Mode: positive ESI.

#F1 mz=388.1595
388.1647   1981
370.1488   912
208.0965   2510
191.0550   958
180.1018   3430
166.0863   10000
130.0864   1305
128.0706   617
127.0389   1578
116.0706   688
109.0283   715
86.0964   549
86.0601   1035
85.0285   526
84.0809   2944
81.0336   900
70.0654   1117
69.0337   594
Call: Ion formula C17H26NO9+; adduct and structure open. Retention 0.4 min.
Assigned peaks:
- 69.0337 = C4H5O+
- 70.0654 = C4H8N+
- 81.0336 = C5H5O+
- 84.0809 = C5H10N+
- 85.0285 = C4H5O2+
- 86.0601 = C4H8NO+
- 86.0964 = C5H12N+
- 109.0283 = C6H5O2+
- 116.0706 = C5H10NO2+
- 127.0389 = C6H7O3+
- 128.0706 = C6H10NO2+
- 130.0864 = C6H12NO2+
- 166.0863 = C9H12NO2+
- 180.1018 = C10H14NO2+
- 191.0550 = C7H11O6+
- 208.0965 = C11H14NO3+
- 370.1488 = C17H24NO8+
- 388.1647 = C17H26NO9+ (precursor)

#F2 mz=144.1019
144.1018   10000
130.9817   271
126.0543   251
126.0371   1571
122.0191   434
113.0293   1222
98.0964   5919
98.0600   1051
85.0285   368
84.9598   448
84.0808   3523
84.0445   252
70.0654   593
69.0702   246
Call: Ion formula C7H14NO2+; adduct and structure open. Retention 0.4 min.
Assigned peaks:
- 69.0702 = C5H9+
- 70.0654 = C4H8N+
- 84.0445 = C4H6NO+
- 84.0808 = C5H10N+
- 85.0285 = C4H5O2+
- 98.0600 = C5H8NO+
- 98.0964 = C6H12N+
- 144.1018 = C7H14NO2+ (precursor)

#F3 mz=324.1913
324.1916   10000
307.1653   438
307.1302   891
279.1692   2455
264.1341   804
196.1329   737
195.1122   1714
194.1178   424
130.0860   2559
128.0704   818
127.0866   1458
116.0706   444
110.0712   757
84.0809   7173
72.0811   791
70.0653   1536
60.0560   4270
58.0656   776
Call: Best ion formula, uncertain: C16H26N3O4+. Retention 0.4 min.
Assigned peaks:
- 58.0656 = C3H8N+
- 70.0653 = C4H8N+
- 72.0811 = C4H10N+
- 84.0809 = C5H10N+
- 110.0712 = C5H8N3+
- 116.0706 = C5H10NO2+
- 127.0866 = C6H11N2O+
- 128.0704 = C6H10NO2+
- 130.0860 = C6H12NO2+
- 194.1178 = C11H16NO2+
- 195.1122 = C10H15N2O2+
- 196.1329 = C11H18NO2+
- 264.1341 = C13H18N3O3+
- 279.1692 = C15H23N2O3+
- 307.1653 = C16H23N2O4+
- 324.1916 = C16H26N3O4+ (precursor)

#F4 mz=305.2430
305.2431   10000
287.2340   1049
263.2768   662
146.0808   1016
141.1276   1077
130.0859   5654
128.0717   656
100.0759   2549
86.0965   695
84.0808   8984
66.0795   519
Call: Ion C15H33N2O4+, likely [M+H]+ of C15H32N2O4; structure open. Class: Carboxylic acids and derivatives. Retention 1.2 min.
Assigned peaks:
- 84.0808 = C5H10N+
- 86.0965 = C5H12N+
- 100.0759 = C5H10NO+
- 130.0859 = C6H12NO2+
- 141.1276 = C9H17O+
- 146.0808 = C6H12NO3+
- 287.2340 = C15H31N2O3+
- 305.2431 = C15H33N2O4+ (precursor)

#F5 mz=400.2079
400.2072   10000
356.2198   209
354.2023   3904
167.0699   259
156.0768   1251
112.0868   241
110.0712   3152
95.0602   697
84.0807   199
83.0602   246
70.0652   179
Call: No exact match. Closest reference: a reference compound, O=C(O)C(Cc1cnc[nH]1)NC1CCCCC1 ([M+H]+ 238.1550), shifted by +162.0528 (+C6H10O5). Ion C18H30N3O7+, neutral C18H29N3O7. The link is tentative. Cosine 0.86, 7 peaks. Retention 1.9 min.
Assigned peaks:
- 83.0602 = C4H7N2+
- 95.0602 = C5H7N2+
- 110.0712 = C5H8N3+
- 112.0868 = C5H10N3+
- 156.0768 = C6H10N3O2+
- 354.2023 = C17H28N3O5+
- 400.2072 = C18H30N3O7+ (precursor)

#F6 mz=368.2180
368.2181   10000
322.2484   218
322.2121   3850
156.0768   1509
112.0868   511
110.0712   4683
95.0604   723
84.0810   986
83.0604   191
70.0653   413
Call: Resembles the [M+H]+ spectrum of a known compound (CCCCCCCC(C)NC(Cc1cnc[nH]1)C(=O)O, m/z 282.2176); the precursor differs by +C3H2O3. So [M+H]+ of C18H29N3O5. The scaffold is a hypothesis. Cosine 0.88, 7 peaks. Retention 2.4 min.
Assigned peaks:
- 83.0604 = C4H7N2+
- 95.0604 = C5H7N2+
- 110.0712 = C5H8N3+
- 112.0868 = C5H10N3+
- 156.0768 = C6H10N3O2+
- 322.2121 = C17H28N3O3+
- 368.2181 = C18H30N3O5+ (precursor)

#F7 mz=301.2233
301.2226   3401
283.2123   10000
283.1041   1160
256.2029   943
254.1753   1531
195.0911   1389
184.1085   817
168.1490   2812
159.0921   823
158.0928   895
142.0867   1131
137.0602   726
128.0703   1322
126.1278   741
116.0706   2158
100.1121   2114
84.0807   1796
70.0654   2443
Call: Level 4: C14H28N4O3 | [M+H]+. Retention 2.5 min.
Assigned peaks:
- 70.0654 = C4H8N+
- 84.0807 = C5H10N+
- 100.1121 = C6H14N+
- 116.0706 = C5H10NO2+
- 126.1278 = C8H16N+
- 128.0703 = C6H10NO2+
- 137.0602 = C8H9O2+
- 142.0867 = C7H12NO2+
- 158.0928 = C6H12N3O2+
- 159.0921 = C10H11N2+
- 168.1490 = C9H18N3+
- 184.1085 = C8H14N3O2+
- 256.2029 = C13H26N3O2+
- 283.2123 = C14H27N4O2+
- 301.2226 = C14H29N4O3+ (precursor)

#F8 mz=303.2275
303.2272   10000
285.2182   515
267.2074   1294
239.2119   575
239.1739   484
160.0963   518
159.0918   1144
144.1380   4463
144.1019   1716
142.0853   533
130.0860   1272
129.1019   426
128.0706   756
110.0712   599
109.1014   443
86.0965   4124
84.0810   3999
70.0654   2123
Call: Ion C15H31N2O4+, likely [M+H]+ of C15H30N2O4; structure open. Class: Carboxylic acids and derivatives. Retention 2.5 min.
Assigned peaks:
- 70.0654 = C4H8N+
- 84.0810 = C5H10N+
- 86.0965 = C5H12N+
- 109.1014 = C8H13+
- 128.0706 = C6H10NO2+
- 129.1019 = C6H13N2O+
- 130.0860 = C6H12NO2+
- 142.0853 = C7H12NO2+
- 144.1019 = C7H14NO2+
- 144.1380 = C8H18NO+
- 159.0918 = C10H11N2+
- 239.2119 = C14H27N2O+
- 267.2074 = C15H27N2O2+
- 285.2182 = C15H29N2O3+
- 303.2272 = C15H31N2O4+ (precursor)

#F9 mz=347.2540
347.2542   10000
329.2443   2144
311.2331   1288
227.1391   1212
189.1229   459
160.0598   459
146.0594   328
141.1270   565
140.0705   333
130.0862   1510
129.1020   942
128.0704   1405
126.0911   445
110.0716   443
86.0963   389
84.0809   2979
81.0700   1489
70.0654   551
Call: Best ion formula, uncertain: C17H35N2O5+. Retention 2.6 min.
Assigned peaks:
- 70.0654 = C4H8N+
- 81.0700 = C6H9+
- 84.0809 = C5H10N+
- 86.0963 = C5H12N+
- 126.0911 = C7H12NO+
- 128.0704 = C6H10NO2+
- 129.1020 = C6H13N2O+
- 130.0862 = C6H12NO2+
- 140.0705 = C7H10NO2+
- 141.1270 = C9H17O+
- 146.0594 = C9H8NO+
- 160.0598 = C6H10NO4+
- 189.1229 = C8H17N2O3+
- 311.2331 = C17H31N2O3+
- 329.2443 = C17H33N2O4+
- 347.2542 = C17H35N2O5+ (precursor)
Chance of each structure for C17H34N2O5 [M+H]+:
- N(2)-acetyl-N(6)-(1,4-dihydroxynonan-3-yl)-lysine, CCCCCC(O)C(CCO)NCCCCC(NC(C)=O)C(=O)O 0.48
- something else 0.52

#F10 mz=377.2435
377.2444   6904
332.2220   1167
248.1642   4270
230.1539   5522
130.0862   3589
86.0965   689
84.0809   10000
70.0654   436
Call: Level 4: C21H32N2O4 | [M+H]+. Retention 2.9 min.
Assigned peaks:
- 70.0654 = C4H8N+
- 84.0809 = C5H10N+
- 86.0965 = C5H12N+
- 130.0862 = C6H12NO2+
- 230.1539 = C15H20NO+
- 248.1642 = C15H22NO2+
- 332.2220 = C20H30NO3+
- 377.2444 = C21H33N2O4+ (precursor)

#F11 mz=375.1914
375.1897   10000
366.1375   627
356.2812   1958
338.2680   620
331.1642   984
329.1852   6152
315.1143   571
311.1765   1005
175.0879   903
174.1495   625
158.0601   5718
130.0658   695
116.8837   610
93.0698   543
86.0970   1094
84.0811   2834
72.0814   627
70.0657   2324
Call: Best ion formula, uncertain: C20H27N2O5+. Retention 3.1 min.
Assigned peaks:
- 70.0657 = C4H8N+
- 72.0814 = C4H10N+
- 84.0811 = C5H10N+
- 86.0970 = C5H12N+
- 93.0698 = C7H9+
- 130.0658 = C9H8N+
- 158.0601 = C10H8NO+
- 174.1495 = C9H20NO2+
- 311.1765 = C19H23N2O2+
- 329.1852 = C19H25N2O3+
- 331.1642 = C18H23N2O4+
- 375.1897 = C20H27N2O5+ (precursor)

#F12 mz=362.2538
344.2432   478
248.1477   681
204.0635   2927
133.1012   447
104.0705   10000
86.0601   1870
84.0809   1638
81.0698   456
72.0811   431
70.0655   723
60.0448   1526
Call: Level 4: C18H35NO6 | [M+H]+. Retention 3.3 min.
Assigned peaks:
- 60.0448 = C2H6NO+
- 70.0655 = C4H8N+
- 72.0811 = C4H10N+
- 81.0698 = C6H9+
- 84.0809 = C5H10N+
- 86.0601 = C4H8NO+
- 104.0705 = C4H10NO2+
- 133.1012 = C10H13+
- 344.2432 = C18H34NO5+

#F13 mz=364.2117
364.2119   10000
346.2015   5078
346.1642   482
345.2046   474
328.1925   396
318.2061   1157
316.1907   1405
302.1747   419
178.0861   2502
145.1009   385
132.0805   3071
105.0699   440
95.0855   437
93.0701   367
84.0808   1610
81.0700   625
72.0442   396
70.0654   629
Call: Ion C20H30NO5+, likely [M+H]+ of C20H29NO5; structure open. Retention 3.5 min.
Assigned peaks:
- 70.0654 = C4H8N+
- 72.0442 = C3H6NO+
- 81.0700 = C6H9+
- 84.0808 = C5H10N+
- 93.0701 = C7H9+
- 95.0855 = C7H11+
- 105.0699 = C8H9+
- 132.0805 = C9H10N+
- 145.1009 = C11H13+
- 178.0861 = C10H12NO2+
- 302.1747 = C18H24NO3+
- 316.1907 = C19H26NO3+
- 318.2061 = C19H28NO3+
- 346.2015 = C20H28NO4+
- 364.2119 = C20H30NO5+ (precursor)

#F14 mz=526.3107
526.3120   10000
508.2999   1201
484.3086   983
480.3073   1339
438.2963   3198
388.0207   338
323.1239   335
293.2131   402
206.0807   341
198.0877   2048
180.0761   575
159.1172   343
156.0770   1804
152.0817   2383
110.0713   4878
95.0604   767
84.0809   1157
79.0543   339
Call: Ion C26H44N3O8+, likely [M+H]+ of C26H43N3O8; structure open. Retention 3.8 min.
Assigned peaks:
- 79.0543 = C6H7+
- 84.0809 = C5H10N+
- 95.0604 = C5H7N2+
- 110.0713 = C5H8N3+
- 152.0817 = C7H10N3O+
- 156.0770 = C6H10N3O2+
- 159.1172 = C12H15+
- 180.0761 = C8H10N3O2+
- 198.0877 = C8H12N3O3+
- 206.0807 = C11H12NO3+
- 323.1239 = C15H19N2O6+
- 438.2963 = C23H40N3O5+
- 480.3073 = C25H42N3O6+
- 508.2999 = C26H42N3O7+
- 526.3120 = C26H44N3O8+ (precursor)

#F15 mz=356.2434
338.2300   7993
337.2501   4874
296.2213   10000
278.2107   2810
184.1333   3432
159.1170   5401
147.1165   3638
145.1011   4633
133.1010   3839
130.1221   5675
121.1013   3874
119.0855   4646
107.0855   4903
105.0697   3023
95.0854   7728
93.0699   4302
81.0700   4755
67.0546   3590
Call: Ion formula C19H34NO5+; adduct and structure open. Retention 4.0 min.
Assigned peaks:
- 67.0546 = C5H7+
- 81.0700 = C6H9+
- 93.0699 = C7H9+
- 95.0854 = C7H11+
- 105.0697 = C8H9+
- 107.0855 = C8H11+
- 119.0855 = C9H11+
- 121.1013 = C9H13+
- 130.1221 = C7H16NO+
- 133.1010 = C10H13+
- 145.1011 = C11H13+
- 147.1165 = C11H15+
- 159.1170 = C12H15+
- 184.1333 = C10H18NO2+
- 278.2107 = C17H28NO2+
- 296.2213 = C17H30NO3+

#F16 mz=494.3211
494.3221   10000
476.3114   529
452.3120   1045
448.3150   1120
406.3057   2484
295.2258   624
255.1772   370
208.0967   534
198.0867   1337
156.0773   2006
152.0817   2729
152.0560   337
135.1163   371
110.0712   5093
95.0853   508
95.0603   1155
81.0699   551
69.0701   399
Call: Ion C26H44N3O6+, likely [M+H]+ of C26H43N3O6; structure open. Class: Carboxylic acids and derivatives. Retention 4.5 min.
Assigned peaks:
- 69.0701 = C5H9+
- 81.0699 = C6H9+
- 95.0603 = C5H7N2+
- 95.0853 = C7H11+
- 110.0712 = C5H8N3+
- 135.1163 = C10H15+
- 152.0560 = C4H10NO5+
- 152.0817 = C7H10N3O+
- 156.0773 = C6H10N3O2+
- 198.0867 = C8H12N3O3+
- 208.0967 = C11H14NO3+
- 295.2258 = C18H31O3+
- 406.3057 = C23H40N3O3+
- 448.3150 = C25H42N3O4+
- 452.3120 = C24H42N3O5+
- 476.3114 = C26H42N3O5+
- 494.3221 = C26H44N3O6+ (precursor)
Chance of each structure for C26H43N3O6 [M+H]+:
- CC(=O)N(C(=O)CCCCCCCCCCCCCCCCC(=O)O)C(Cc1cnc[nH]1)C(=O)O (in silico) 0.17
- something else 0.83

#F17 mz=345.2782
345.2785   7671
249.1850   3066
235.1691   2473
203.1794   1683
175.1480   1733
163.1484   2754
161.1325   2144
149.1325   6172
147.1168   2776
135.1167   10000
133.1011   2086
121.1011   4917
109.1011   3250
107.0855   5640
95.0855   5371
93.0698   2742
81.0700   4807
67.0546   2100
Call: Ion formula C23H37O2+; adduct and structure open. Class: Steroids and steroid derivatives. Retention 4.5 min.
Assigned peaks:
- 67.0546 = C5H7+
- 81.0700 = C6H9+
- 93.0698 = C7H9+
- 95.0855 = C7H11+
- 107.0855 = C8H11+
- 109.1011 = C8H13+
- 121.1011 = C9H13+
- 133.1011 = C10H13+
- 135.1167 = C10H15+
- 147.1168 = C11H15+
- 149.1325 = C11H17+
- 161.1325 = C12H17+
- 163.1484 = C12H19+
- 175.1480 = C13H19+
- 203.1794 = C15H23+
- 235.1691 = C15H23O2+
- 249.1850 = C16H25O2+
- 345.2785 = C23H37O2+ (precursor)

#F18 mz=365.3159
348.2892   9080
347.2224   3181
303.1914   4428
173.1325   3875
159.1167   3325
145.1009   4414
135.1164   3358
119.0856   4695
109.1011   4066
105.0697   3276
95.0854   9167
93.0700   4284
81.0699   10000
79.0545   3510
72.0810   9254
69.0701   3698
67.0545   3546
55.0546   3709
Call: Ion formula C22H41N2O2+; adduct and structure open. Retention 4.7 min.
Assigned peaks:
- 55.0546 = C4H7+
- 67.0545 = C5H7+
- 69.0701 = C5H9+
- 72.0810 = C4H10N+
- 79.0545 = C6H7+
- 81.0699 = C6H9+
- 93.0700 = C7H9+
- 95.0854 = C7H11+
- 105.0697 = C8H9+
- 109.1011 = C8H13+
- 119.0856 = C9H11+
- 135.1164 = C10H15+
- 145.1009 = C11H13+
- 159.1167 = C12H15+
- 173.1325 = C13H17+
- 348.2892 = C22H38NO2+

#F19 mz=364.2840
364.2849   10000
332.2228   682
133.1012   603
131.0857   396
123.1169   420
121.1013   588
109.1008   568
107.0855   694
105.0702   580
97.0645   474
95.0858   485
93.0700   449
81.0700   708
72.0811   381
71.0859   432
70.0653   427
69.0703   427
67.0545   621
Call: Ion formula C22H38NO3+; adduct and structure open. Retention 4.8 min.
Assigned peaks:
- 67.0545 = C5H7+
- 69.0703 = C5H9+
- 70.0653 = C4H8N+
- 71.0859 = C5H11+
- 72.0811 = C4H10N+
- 81.0700 = C6H9+
- 93.0700 = C7H9+
- 95.0858 = C7H11+
- 97.0645 = C6H9O+
- 105.0702 = C8H9+
- 107.0855 = C8H11+
- 109.1008 = C8H13+
- 121.1013 = C9H13+
- 123.1169 = C9H15+
- 131.0857 = C10H11+
- 133.1012 = C10H13+
- 364.2849 = C22H38NO3+ (precursor)

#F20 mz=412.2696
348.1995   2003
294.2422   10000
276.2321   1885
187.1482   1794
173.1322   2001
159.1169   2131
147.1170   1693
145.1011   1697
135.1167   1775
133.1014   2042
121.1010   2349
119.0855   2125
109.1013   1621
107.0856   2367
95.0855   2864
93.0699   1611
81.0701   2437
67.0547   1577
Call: Ion formula C22H38NO6+; adduct and structure open. Retention 4.8 min.
Assigned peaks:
- 67.0547 = C5H7+
- 81.0701 = C6H9+
- 93.0699 = C7H9+
- 95.0855 = C7H11+
- 107.0856 = C8H11+
- 109.1013 = C8H13+
- 119.0855 = C9H11+
- 121.1010 = C9H13+
- 133.1014 = C10H13+
- 135.1167 = C10H15+
- 145.1011 = C11H13+
- 147.1170 = C11H15+
- 159.1169 = C12H15+
- 173.1322 = C13H17+
- 187.1482 = C14H19+
- 276.2321 = C18H30NO+
- 294.2422 = C18H32NO2+

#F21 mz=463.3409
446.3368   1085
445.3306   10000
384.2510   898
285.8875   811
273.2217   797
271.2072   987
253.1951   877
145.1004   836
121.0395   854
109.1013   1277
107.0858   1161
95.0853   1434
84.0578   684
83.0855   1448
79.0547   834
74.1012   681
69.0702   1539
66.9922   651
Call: Ion formula C28H47O5+; adduct and structure open. Retention 5.9 min.
Assigned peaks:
- 69.0702 = C5H9+
- 79.0547 = C6H7+
- 83.0855 = C6H11+
- 95.0853 = C7H11+
- 107.0858 = C8H11+
- 109.1013 = C8H13+
- 145.1004 = C11H13+
- 253.1951 = C19H25+
- 273.2217 = C19H29O+
- 445.3306 = C28H45O4+
Chance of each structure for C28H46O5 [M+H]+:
- Hippuristanol, CC1CC2(OC3CC4C5CCC6CC(O)CCC6(C)C5C(O)CC4(C)C3C2(C)O)OC1(C)C 0.31
- CC1(C)CCCC2(OC3CC4C5CCC6CC(O)CCC6(C)C5C(O)CC4(C)C3C2(C)O)O1 0.20
- something else 0.49

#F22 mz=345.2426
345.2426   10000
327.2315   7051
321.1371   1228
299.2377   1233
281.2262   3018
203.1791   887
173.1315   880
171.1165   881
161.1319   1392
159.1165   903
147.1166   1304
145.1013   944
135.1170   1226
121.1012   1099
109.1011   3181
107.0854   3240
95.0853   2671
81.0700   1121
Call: Ion formula C22H33O3+; adduct and structure open. Retention 6.0 min.
Assigned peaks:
- 81.0700 = C6H9+
- 95.0853 = C7H11+
- 107.0854 = C8H11+
- 109.1011 = C8H13+
- 121.1012 = C9H13+
- 135.1170 = C10H15+
- 145.1013 = C11H13+
- 147.1166 = C11H15+
- 159.1165 = C12H15+
- 161.1319 = C12H17+
- 171.1165 = C13H15+
- 173.1315 = C13H17+
- 203.1791 = C15H23+
- 281.2262 = C21H29+
- 299.2377 = C21H31O+
- 327.2315 = C22H31O2+
- 345.2426 = C22H33O3+ (precursor)

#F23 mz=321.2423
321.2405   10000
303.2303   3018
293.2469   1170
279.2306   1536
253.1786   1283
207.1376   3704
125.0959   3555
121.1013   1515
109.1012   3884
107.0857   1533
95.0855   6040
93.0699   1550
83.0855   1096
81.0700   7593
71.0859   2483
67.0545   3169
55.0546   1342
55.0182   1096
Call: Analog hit: FA 18:2;O | [M+H-H2O]+ | delta +42.0106 | +C2H2O. Ion formula C20H33O3+. The link is tentative. Retention 6.2 min.
Assigned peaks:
- 55.0546 = C4H7+
- 67.0545 = C5H7+
- 71.0859 = C5H11+
- 81.0700 = C6H9+
- 83.0855 = C6H11+
- 93.0699 = C7H9+
- 95.0855 = C7H11+
- 107.0857 = C8H11+
- 109.1012 = C8H13+
- 121.1013 = C9H13+
- 125.0959 = C8H13O+
- 279.2306 = C18H31O2+
- 321.2405 = C20H33O3+ (precursor)

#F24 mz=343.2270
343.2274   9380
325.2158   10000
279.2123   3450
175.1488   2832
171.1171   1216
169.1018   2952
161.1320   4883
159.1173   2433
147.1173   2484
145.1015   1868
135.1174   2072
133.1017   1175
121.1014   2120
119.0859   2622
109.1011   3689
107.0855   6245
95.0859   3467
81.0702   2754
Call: Ion formula C22H31O3+; adduct and structure open. Retention 6.4 min.
Assigned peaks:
- 81.0702 = C6H9+
- 95.0859 = C7H11+
- 107.0855 = C8H11+
- 109.1011 = C8H13+
- 119.0859 = C9H11+
- 121.1014 = C9H13+
- 133.1017 = C10H13+
- 135.1174 = C10H15+
- 145.1015 = C11H13+
- 147.1173 = C11H15+
- 159.1173 = C12H15+
- 161.1320 = C12H17+
- 169.1018 = C13H13+
- 171.1171 = C13H15+
- 175.1488 = C13H19+
- 325.2158 = C22H29O2+
- 343.2274 = C22H31O3+ (precursor)
Chance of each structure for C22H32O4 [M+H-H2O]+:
- CC12CCC(O)CC1CCC1C2CCC2C(C3=CC(=O)OC3)CCC21O 0.18
- CC12CCC3C4CCC(O)CC4CCC3C1(O)CCC2C1=CC(=O)OC1 0.03
- something else 0.79

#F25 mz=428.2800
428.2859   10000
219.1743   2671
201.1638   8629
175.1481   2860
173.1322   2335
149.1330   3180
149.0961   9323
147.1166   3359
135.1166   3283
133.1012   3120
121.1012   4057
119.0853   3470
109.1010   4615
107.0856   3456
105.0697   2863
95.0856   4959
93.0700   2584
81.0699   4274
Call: Ion C26H38NO4+; neutral C26H37NO4, RDBE 9; structure open. Retention 6.4 min.
Assigned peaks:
- 81.0699 = C6H9+
- 93.0700 = C7H9+
- 95.0856 = C7H11+
- 105.0697 = C8H9+
- 107.0856 = C8H11+
- 109.1010 = C8H13+
- 119.0853 = C9H11+
- 121.1012 = C9H13+
- 133.1012 = C10H13+
- 135.1166 = C10H15+
- 147.1166 = C11H15+
- 149.0961 = C10H13O+
- 149.1330 = C11H17+
- 173.1322 = C13H17+
- 175.1481 = C13H19+
- 201.1638 = C15H21+
- 219.1743 = C15H23O+

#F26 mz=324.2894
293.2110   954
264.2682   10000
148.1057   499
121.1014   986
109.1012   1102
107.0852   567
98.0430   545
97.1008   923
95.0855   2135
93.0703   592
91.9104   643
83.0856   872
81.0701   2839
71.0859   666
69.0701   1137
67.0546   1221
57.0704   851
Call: Ion formula C20H38NO2+; adduct and structure open. Retention 6.9 min.
Assigned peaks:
- 57.0704 = C4H9+
- 67.0546 = C5H7+
- 69.0701 = C5H9+
- 71.0859 = C5H11+
- 81.0701 = C6H9+
- 83.0856 = C6H11+
- 93.0703 = C7H9+
- 95.0855 = C7H11+
- 97.1008 = C7H13+
- 107.0852 = C8H11+
- 109.1012 = C8H13+
- 121.1014 = C9H13+
- 264.2682 = C18H34N+

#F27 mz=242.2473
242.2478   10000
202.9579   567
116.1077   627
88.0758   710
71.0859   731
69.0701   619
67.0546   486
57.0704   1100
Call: Ion C15H32NO+, likely [M+H]+ of C15H31NO; structure open. Retention 7.1 min.
Assigned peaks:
- 57.0704 = C4H9+
- 67.0546 = C5H7+
- 69.0701 = C5H9+
- 71.0859 = C5H11+
- 88.0758 = C4H10NO+
- 116.1077 = C6H14NO+
- 242.2478 = C15H32NO+ (precursor)
Chance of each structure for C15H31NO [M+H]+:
- Pentadecanamide, CCCCCCCCCCCCCCC(N)=O 0.11
- CCCCCCCCCC1CC(O)CC(C)N1 0.06
- something else 0.83

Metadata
Source: Mus musculus
Instrument: Q Exactive
Preparation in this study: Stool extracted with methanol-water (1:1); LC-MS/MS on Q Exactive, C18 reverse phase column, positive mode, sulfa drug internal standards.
Treatment: MV
Latitude and longitude as deposited: 42.06 N, 87.67 W
Method: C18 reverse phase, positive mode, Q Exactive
Strain: C57BL/6N
Time: post stress
Material: stool
Extract: methanol-water (1:1)
Sleep: sleep deprivation
Data set: ONR Primary - Stool
Repository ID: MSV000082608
